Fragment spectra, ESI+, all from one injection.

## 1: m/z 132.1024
**Strong (over 40%)** 86.0966 [C5H12N+ (CH2O2 lost)]
**Medium (10 to 40%)** 57.0339 / 72.0809 [C4H10N+ (C2H4O2 lost)] / 72.9373
**Weak (up to 10%)** 69.0701 [C5H9+ (CH5NO2 lost)] / 132.1021 [C6H14NO2+ (precursor)] / 58.0291 / 113.9639 / 84.0445 / 56.0499
Assignment: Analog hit: N-Methylisoleucine | CCC(C)C(NC)C(=O)O | [M+H]+ | delta -14.0157 | -CH2. 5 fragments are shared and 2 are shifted. Ion C6H14NO2+, neutral C6H13NO2. The scaffold is a hypothesis. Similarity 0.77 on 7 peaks. tR 1.3 min.

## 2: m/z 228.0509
**Strong (over 40%)** 139.0392 [C7H7O3+ (C2H3NO3 lost)] / 228.0504 [C9H10NO6+ (precursor)] / 84.0445 [C4H6NO+] / 182.0451 [C8H8NO4+ (CH2O2 lost)] / 84.0809
**Medium (10 to 40%)** 154.0499 [C7H8NO3+ (C2H2O3 lost)] / 138.0554 [C7H8NO2+ (C2H2O4 lost)] / 168.0292 [C7H6NO4+ (C2H4O2 lost)] / 211.1443 / 169.0973
Assignment: Ion C9H10NO6+, likely [M+H]+ of C9H9NO6; structure open. (p = 0.75). tR 1.1 min.

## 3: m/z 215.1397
**Strong (over 40%)** 72.0810 [C4H10N+]
**Medium (10 to 40%)** 215.1395 [C10H19N2O3+ (precursor)] / 70.0653 [C4H8N+]
**Weak (up to 10%)** 116.0709 [C5H10NO2+ (C5H9NO lost)] / 197.0929 / 179.0820 / 169.0617 / 137.0715 [C7H9N2O+ (C3H10O2 lost)] / 125.0714 [C6H9N2O+ (C4H10O2 lost)] / 161.0713
Assignment: Ion C10H19N2O3+, likely [M+H]+ of C10H18N2O3; structure open. Likely class: Carboxylic acids and derivatives. (p = 0.95). tR 1.3 min.
Structure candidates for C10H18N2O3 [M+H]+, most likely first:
0.07 1-[2-(propylamino)acetyl]pyrrolidine-2-carboxylic acid, CCCNCC(=O)N1CCCC1C(=O)O
0.05 Valylproline, CC(C)C(N)C(=O)N1CCCC1C(=O)O
0.04 1-[2-(propan-2-ylamino)acetyl]pyrrolidine-2-carboxylic acid, CC(C)NCC(=O)N1CCCC1C(=O)O
0.84 other

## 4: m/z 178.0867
**Strong (over 40%)** 91.0544 [C7H7+ (C3H5NO2 lost)]
**Medium (10 to 40%)** 60.0447 [C2H6NO+] / 178.0861 [C10H12NO2+ (precursor)]
**Weak (up to 10%)** 133.0320 / 150.0665 / 132.0819 / 150.0555 / 84.0809 / 113.9640
Assignment: Ion formula C10H12NO2+; adduct and structure open. Likely class: Benzene and substituted derivatives. (p = 1.00). tR 1.3 min.
Structure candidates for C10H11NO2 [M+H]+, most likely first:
0.06 benzylpenilloaldehyde, O=CCNC(=O)Cc1ccccc1
0.04 N-formyl-N-methyl-2-phenylacetamide, CN(C=O)C(=O)Cc1ccccc1
0.90 other

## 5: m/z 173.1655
**Strong (over 40%)** 86.0966 [C5H12N+ (C4H9NO lost)]
**Medium (10 to 40%)** 173.1652 [C9H21N2O+ (precursor)] / 156.1385 [C9H18NO+ (NH3 lost)] / 128.9510 / 55.9348 / 71.0493 [C4H7O+]
**Weak (up to 10%)** 100.0759 [C5H10NO+ (C4H11N lost)] / 146.9617 / 105.9351 / 128.0708
Assignment: Ion C9H21N2O+, likely [M+H]+ of C9H20N2O; structure open. Likely class: Carboximidic acids and derivatives. (p = 0.95). tR 1.3 min.

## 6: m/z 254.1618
**Strong (over 40%)** 195.1132 [C10H15N2O2+ (CH5N3 lost)] / 254.1617 [C11H20N5O2+ (precursor)]
**Medium (10 to 40%)** 167.1181 [C9H15N2O+ (C2H5N3O lost)] / 70.0652 [C4H8N+] / 125.0712 [C6H9N2O+] / 98.0602 [C5H8NO+] / 194.1291 [C10H16N3O+ (CH4N2O lost)]
**Weak (up to 10%)** 114.0663 [C4H8N3O+] / 140.0818 [C6H10N3O+] / 237.1331
Assignment: Ion formula C11H20N5O2+; adduct and structure open. Likely class: Carboxylic acids and derivatives. (p = 1.00). tR 1.3 min.

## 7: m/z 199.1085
**Strong (over 40%)** 199.1080 [C9H15N2O3+ (precursor)] / 163.0869 [C9H11N2O+ (2 H2O lost)] / 181.0977 [C9H13N2O2+ (H2O lost)] / 121.0764 [C7H9N2+ (C2H6O3 lost)] / 135.0918 [C8H11N2+ (CH2O2 + H2O lost)] / 74.0966 [C4H12N+]
**Medium (10 to 40%)** 81.0700 [C6H9+] / 71.0493 [C4H7O+] / 67.0543 [C5H7+] / 95.0856 [C7H11+]
Assignment: Ion C9H15N2O3+, likely [M+H]+ of C9H14N2O3; structure open. (p = 0.92). tR 1.3 min.
Structure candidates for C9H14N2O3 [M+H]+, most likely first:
0.28 2-Methyl-3-(2',3',4'-trihydroxybutyl)pyrazine, Cc1nccnc1CC(O)C(O)CO
0.12 4-(6-methylpyrazin-2-yl)butane-1,2,3-triol, Cc1cncc(CC(O)C(O)CO)n1
0.60 other

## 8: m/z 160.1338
**Strong (over 40%)** 100.0759 [C5H10NO+ (C3H8O lost)]
**Medium (10 to 40%)** 114.1280 [C7H16N+ (CH2O2 lost)] / 113.9639 / 98.0602 [C5H8NO+ (C3H10O lost)] / 142.0865
**Weak (up to 10%)** 160.1334 [C8H18NO2+ (precursor)] / 131.9745 / 114.0552 / 56.9425 / 72.9372
Assignment: Ion formula C8H18NO2+; adduct and structure open. (p = 1.00). tR 1.3 min.

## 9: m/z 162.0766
**Strong (over 40%)** 84.0445 [C4H6NO+ (C2H6O3 lost)] / 116.0708 [C5H10NO2+ (CH2O2 lost)]
**Medium (10 to 40%)** 130.0501 [C5H8NO3+ (CH4O lost)] / 56.0498 [C3H6N+] / 134.0602 / 116.0497 / 144.0448
**Weak (up to 10%)** 162.0765 [C6H12NO4+ (precursor)] / 102.0551 [C4H8NO2+ (C2H4O2 lost)] / 145.0499
Assignment: C6H11NO4, [M+H]+: Glutamic acid gamma methyl ester or an isomer (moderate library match). COC(=O)CCC(N)C(=O)O. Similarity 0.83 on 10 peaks. tR 1.2 min.

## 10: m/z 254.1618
**Strong (over 40%)** 195.1132 [C10H15N2O2+ (CH5N3 lost)] / 254.1615 [C11H20N5O2+ (precursor)]
**Medium (10 to 40%)** 167.1181 [C9H15N2O+ (C2H5N3O lost)] / 125.0712 [C6H9N2O+] / 70.0652 [C4H8N+] / 98.0602 [C5H8NO+]
**Weak (up to 10%)** 194.1293 [C10H16N3O+ (CH4N2O lost)] / 140.0823 [C6H10N3O+] / 84.0808 [C5H10N+] / 237.1351
Assignment: Ion formula C11H20N5O2+; adduct and structure open. Likely class: Carboxylic acids and derivatives. (p = 1.00). tR 1.1 min.

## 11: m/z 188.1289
**Strong (over 40%)** 142.1230 [C8H16NO+ (CH2O2 lost)]
**Medium (10 to 40%)** 86.0602 [C4H8NO+] / 142.0867 [C7H12NO2+ (C2H6O lost)] / 128.0707 [C6H10NO2+ (C3H8O lost)] / 74.0602 [C3H8NO+]
**Weak (up to 10%)** 100.0759 [C5H10NO+ (C4H8O2 lost)] / 98.0603 [C5H8NO+ (C4H10O2 lost)] / 170.0815 / 188.1286 [C9H18NO3+ (precursor)] / 84.0445 [C4H6NO+]
Assignment: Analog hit: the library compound | CCC(=O)NC(C(=O)O)C(C)C | [M+H]+ | delta +14.0157 | +CH2. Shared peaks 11, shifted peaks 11. Ion C9H18NO3+, neutral C9H17NO3. The formula is firmer than the structure. tR 1.2 min.

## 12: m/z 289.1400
**Strong (over 40%)** 289.1400 [C12H21N2O6+ (precursor)]
**Medium (10 to 40%)** 84.0809 [C5H10N+] / 142.1229 [C8H16NO+]
**Weak (up to 10%)** 175.0868 [C10H11N2O+] / 271.1290 [C12H19N2O5+ (H2O lost)] / 189.1022 [C11H13N2O+] / 217.0980 [C12H13N2O2+ (H8O4 lost)] / 133.0764 [C8H9N2+] / 70.0653 [C4H8N+] / 74.0601 [C3H8NO+]
Assignment: Ion C12H21N2O6+, likely [M+H]+ of C12H20N2O6; structure open. Likely class: Diazines. (p = 0.98). tR 1.3 min.

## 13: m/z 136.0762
**Strong (over 40%)** 91.0544 [C7H7+ (CH3NO lost)]
**Medium (10 to 40%)** 136.0759 [C8H10NO+ (precursor)]
**Weak (up to 10%)** 118.0651 / 119.0356
Assignment: Ion formula C8H10NO+; adduct and structure open. Likely class: Benzene and substituted derivatives. (p = 1.00). tR 1.3 min.

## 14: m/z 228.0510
**Strong (over 40%)** 228.0505 [C9H10NO6+ (precursor)] / 139.0392 [C7H7O3+ (C2H3NO3 lost)] / 84.0445 [C4H6NO+] / 182.0452 [C8H8NO4+ (CH2O2 lost)] / 154.0501 [C7H8NO3+ (C2H2O3 lost)]
**Medium (10 to 40%)** 133.0322 / 138.0553 [C7H8NO2+ (C2H2O4 lost)] / 84.0808 / 168.0293 [C7H6NO4+ (C2H4O2 lost)] / 122.0239 [C6H4NO2+]
Assignment: Tentative composition C9H10NO6+. (p = 0.76). tR 1.2 min.

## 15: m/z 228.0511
**Strong (over 40%)** 228.0504 [C9H10NO6+ (precursor)] / 139.0392 [C7H7O3+ (C2H3NO3 lost)] / 84.0445 [C4H6NO+] / 182.0451 [C8H8NO4+ (CH2O2 lost)] / 154.0500 [C7H8NO3+ (C2H2O3 lost)]
**Medium (10 to 40%)** 133.0320 / 138.0553 [C7H8NO2+ (C2H2O4 lost)] / 168.0293 [C7H6NO4+ (C2H4O2 lost)] / 84.0809 / 200.0555 [C8H10NO5+ (CO lost)]
Assignment: Ion formula C9H10NO6+; adduct and structure open. (p = 0.99). tR 1.3 min.

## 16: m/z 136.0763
**Strong (over 40%)** 91.0544 [C7H7+ (CH3NO lost)]
**Medium (10 to 40%)** 136.0759 [C8H10NO+ (precursor)]
**Weak (up to 10%)** 119.0356 / 118.0655 / 80.0495 / 119.0493
Assignment: Ion formula C8H10NO+; adduct and structure open. Likely class: Benzene and substituted derivatives. (p = 1.00). tR 1.2 min.

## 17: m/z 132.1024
**Strong (over 40%)** 86.0965 [C5H12N+ (CH2O2 lost)]
**Medium (10 to 40%)** 132.1022 [C6H14NO2+ (precursor)] / 57.0338 [C3H5O+ (C3H9NO lost)] / 72.0809 [C4H10N+ (C2H4O2 lost)] / 72.9372
**Weak (up to 10%)** 69.0701 [C5H9+ (CH5NO2 lost)] / 86.0601 [C4H8NO+ (C2H6O lost)] / 58.0655 [C3H8N+ (C3H6O2 lost)] / 90.0550 [C3H8NO2+ (C3H6 lost)] / 59.0733
Assignment: Ion C6H14NO2+, likely [M+H]+ of C6H13NO2; structure open. Likely class: Carboxylic acids and derivatives. (p = 1.00). tR 1.2 min.
Structure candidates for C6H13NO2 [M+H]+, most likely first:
0.33 Leucine, CC(C)CC(N)C(=O)O
0.14 Isoleucine, CCC(C)C(N)C(=O)O
0.53 other

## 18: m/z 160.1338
**Strong (over 40%)** 114.1279 [C7H16N+ (CH2O2 lost)] / 100.0758 [C5H10NO+ (C3H8O lost)]
**Medium (10 to 40%)** 160.1334 [C8H18NO2+ (precursor)] / 142.0865 / 113.9639 / 98.0602 [C5H8NO+ (C3H10O lost)] / 114.0552 / 56.9425 / 131.9745
**Weak (up to 10%)** 86.0602 [C4H8NO+ (C4H10O lost)]
Assignment: Ion formula C8H18NO2+; adduct and structure open. (p = 1.00). tR 1.2 min.

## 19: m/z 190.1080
**Strong (over 40%)** 144.1022 [C7H14NO2+ (CH2O2 lost)] / 85.0649 [C5H9O+]
**Medium (10 to 40%)** 84.0809 [C5H10N+] / 102.0915 [C5H12NO+ (C3H4O3 lost)] / 144.1384 / 190.1086 [C8H16NO4+ (precursor)] / 130.0502 [C5H8NO3+ (C3H8O lost)] / 126.0915 [C7H12NO+ (CH2O2 + H2O lost)] / 101.0600 [C5H9O2+ (C3H7NO2 lost)] / 98.0964 [C6H12N+ (C2H4O4 lost)]
Assignment: Ion formula C8H16NO4+; adduct and structure open. Likely class: Carboxylic acids and derivatives. (p = 1.00). tR 1.2 min.

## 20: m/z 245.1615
**Strong (over 40%)** 245.1590 [C10H21N4O3+ (precursor)] / 70.0653 [C4H8N+]
**Medium (10 to 40%)** 116.0708 [C5H10NO2+] / 158.0926 [C6H12N3O2+ (C4H9NO lost)] / 186.1127 [C9H16NO3+ (CH5N3 lost)] / 175.1193 [C6H15N4O2+ (C4H6O lost)] / 132.0658 / 115.0868 [C5H11N2O+] / 228.1343 [C10H18N3O3+ (NH3 lost)] / 112.0871 [C5H10N3+]
Assignment: C10H20N4O3, [M+H]+: C4:0 N-Acyl Arginine or an isomer (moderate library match). CCCC(=O)NC(CCCN=C(N)N)C(=O)O. tR 1.2 min.

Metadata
Species: Mus musculus
Instrument: Q Exactive
Study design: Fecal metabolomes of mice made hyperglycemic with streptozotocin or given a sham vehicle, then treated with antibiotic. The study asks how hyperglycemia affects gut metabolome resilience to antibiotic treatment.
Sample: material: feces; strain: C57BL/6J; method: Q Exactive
Project: Hyperglycemic Gut Antibiotic Resilience
Tags: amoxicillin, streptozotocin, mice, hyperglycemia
